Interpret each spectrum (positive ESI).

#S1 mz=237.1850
237.1848	100	precursor
81.0705	60	C6H9+
87.0445	56	C4H7O2+
135.1165	51	C10H15+
121.1013	50	C9H13+
95.0860	49	C7H11+
164.0499	34
Result: Ion formula C15H25O2+; adduct and structure open. Confidence 0.99. tR 21.9 min. Collision energy 25.
Candidates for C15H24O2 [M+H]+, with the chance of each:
  Latia luciferin, CC(=COC=O)CCC1=C(C)CCCC1(C)C (0.17)
  CC(=O)OCC1CCCC2=C1CCCC2(C)C (0.07)
  [4-(4-methylpent-3-enyl)cyclohex-3-en-1-yl]methyl acetate, CC(=O)OCC1CC=C(CCC=C(C)C)CC1 (0.03)
  (4,8-dimethyl-3-tricyclo[5.2.1.02,6]decanyl)methyl acetate, CC(=O)OCC1C(C)CC2C3CC(CC3C)C12 (0.03)
  other (0.70)

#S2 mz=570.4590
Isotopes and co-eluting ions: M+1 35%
89.0604	100	C4H9O2+
133.0861	80	C6H13O3+
371.2279	38
177.1111	35
441.0232	34
220.1390	28
Result: C29H64NO9+; most likely C29H60O9 as [M+NH4]+. No structure assigned. Likely class: Organooxygen compounds. Confidence 0.93. tR 22.0 min. Collision energy 25.
Candidates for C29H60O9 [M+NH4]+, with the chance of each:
  CCCCCCCCCCCC(C)OCCOCCOCCOCCOCCOCCOCCOCCO (0.26)
  CCCCCCCCCCCCCOCCOCCOCCOCCOCCOCCOCCOCCO (0.14)
  CCCCCCCCCCC(CC)OCCOCCOCCOCCOCCOCCOCCOCCO (in silico) (0.04)
  CCCCCCC(CCCCCC)OCCOCCOCCOCCOCCOCCOCCOCCO (in silico) (0.03)
  other (0.53)

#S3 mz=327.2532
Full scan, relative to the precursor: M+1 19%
327.2538	100	precursor
127.1122	67	C8H15O+
109.1018	45	C8H13+
95.0859	43	C7H11+
89.0601	40
240.8305	38
83.0868	36	C6H11+
143.0096	33
Result: Ion formula C19H35O4+; adduct and structure open. Confidence 1.00. tR 22.1 min. Collision energy 25.

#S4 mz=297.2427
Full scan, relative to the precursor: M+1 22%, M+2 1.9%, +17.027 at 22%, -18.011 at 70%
279.2326	100	C18H31O2+
121.1014	24	C9H13+
95.0862	18	C7H11+
183.1741	17
127.1116	16	C8H15O+
155.1439	15	C10H19O+
176.9113	13
85.1019	13	C6H13+
Result: Ion formula C18H33O3+; adduct and structure open. Likely class: Fatty Acyls. Confidence 0.99. tR 22.2 min. Collision energy 25.

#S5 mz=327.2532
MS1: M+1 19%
327.2529	100	precursor
89.0605	79
95.0860	70	C7H11+
127.1122	46	C8H15O+
271.2269	44
81.0706	33	C6H9+
133.0859	33
95.0312	29
Result: Ion formula C19H35O4+; adduct and structure open. Confidence 1.00. tR 22.2 min. Collision energy 25.

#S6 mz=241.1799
223.1699	100	C14H23O2+
102.1283	77
95.0862	65	C7H11+
113.0966	55	C7H13O+
121.1013	52	C9H13+
79.9093	40
87.0455	40	C4H7O2+
116.9087	39
Result: Ion formula C14H25O3+; adduct and structure open. Confidence 0.99. tR 22.3 min. Collision energy 25.

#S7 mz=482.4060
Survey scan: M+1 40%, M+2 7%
89.0603	100
133.0861	75
264.7642	43
283.1761	42	C12H27O7+
243.8363	42
223.8026	41
Result: C25H56NO7+; most likely C25H52O7 as [M+NH4]+. No structure assigned. Confidence 0.94. tR 22.4 min. Collision energy 25.
Candidates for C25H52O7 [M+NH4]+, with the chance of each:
  CCCCCCCCCCCCCOCCOCCOCCOCCOCCOCCO (0.30)
  CCCCCCCCCCCC(C)OCCOCCOCCOCCOCCOCCO (in silico) (0.04)
  CC(C)CCCCCCCCCCOCCOCCOCCOCCOCCOCCO (0.03)
  other (0.63)

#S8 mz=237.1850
237.1848	100	precursor
81.0706	66	C6H9+
109.1017	63	C8H13+
123.1178	53	C9H15+
107.9911	38
Result: Ion formula C15H25O2+; adduct and structure open. Confidence 0.99. tR 22.4 min. Collision energy 25.
Candidates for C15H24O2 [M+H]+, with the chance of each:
  CC1=CC2CC3(CCOC3O)C(C)(C)C2CC1 (0.18)
  1-(3,3-dimethyl-2-bicyclo[2.2.1]heptanyl)hexane-2,5-dione, CC(=O)CCC(=O)CC1C2CCC(C2)C1(C)C (0.11)
  other (0.71)

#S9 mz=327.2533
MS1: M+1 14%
327.2531	100	precursor
89.0603	75
95.0858	40	C7H11+
109.1016	39	C8H13+
123.1169	38	C9H15+
83.0864	32	C6H11+
Result: Ion formula C19H35O4+; adduct and structure open. Confidence 0.96. tR 22.5 min. Collision energy 25.

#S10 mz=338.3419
88.1128	100	C5H14N+
338.3403	24	precursor
109.9416	13
112.8594	13
Result: Ion formula C22H44NO+; adduct and structure open. Confidence 0.93. tR 22.6 min. Collision energy 25.
Candidates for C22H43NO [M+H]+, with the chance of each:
  N-pentylheptadec-9-enamide, CCCCCCCC=CCCCCCCCC(=O)NCCCCC (0.35)
  other (0.65)

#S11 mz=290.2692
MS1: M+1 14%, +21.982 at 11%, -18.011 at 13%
290.2693	100	precursor
242.2484	14	C15H32NO+
122.0816	10	C4H12NO3+
191.9375	7
237.1694	6
Result: Ion formula C16H36NO3+; adduct and structure open. Confidence 0.93. tR 22.6 min. Collision energy 25.
Candidates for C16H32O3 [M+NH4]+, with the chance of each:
  16-hydroxypalmitic acid, O=C(O)CCCCCCCCCCCCCCCO (0.10)
  other (0.90)

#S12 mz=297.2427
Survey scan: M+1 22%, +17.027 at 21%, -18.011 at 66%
279.2325	100	C18H31O2+
95.0862	51	C7H11+
261.2220	35	C18H29O+
81.0705	33	C6H9+
135.1172	29	C10H15+
169.1579	24
297.2411	22	precursor
85.1019	21	C6H13+
251.2370	21
243.2114	21	C18H27+
141.1281	20	C9H17O+
295.2723	17
107.0865	17	C8H11+
146.1187	13
Result: Ion formula C18H33O3+; adduct and structure open. Confidence 1.00. tR 22.7 min. Collision energy 25.

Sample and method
Organism or sample type: Homo sapiens
Acquired on: Thermo Q Exactive Orbitrap
Sample metadata: a blank or control run
Strain: RCC4
Genotype: control shRNA (shNC)
Method: positive ion mode
Medium: DMEM with 10% fetal bovine serum
Extract: methanol-chloroform lipid extraction
Material: renal cancer cells
Title: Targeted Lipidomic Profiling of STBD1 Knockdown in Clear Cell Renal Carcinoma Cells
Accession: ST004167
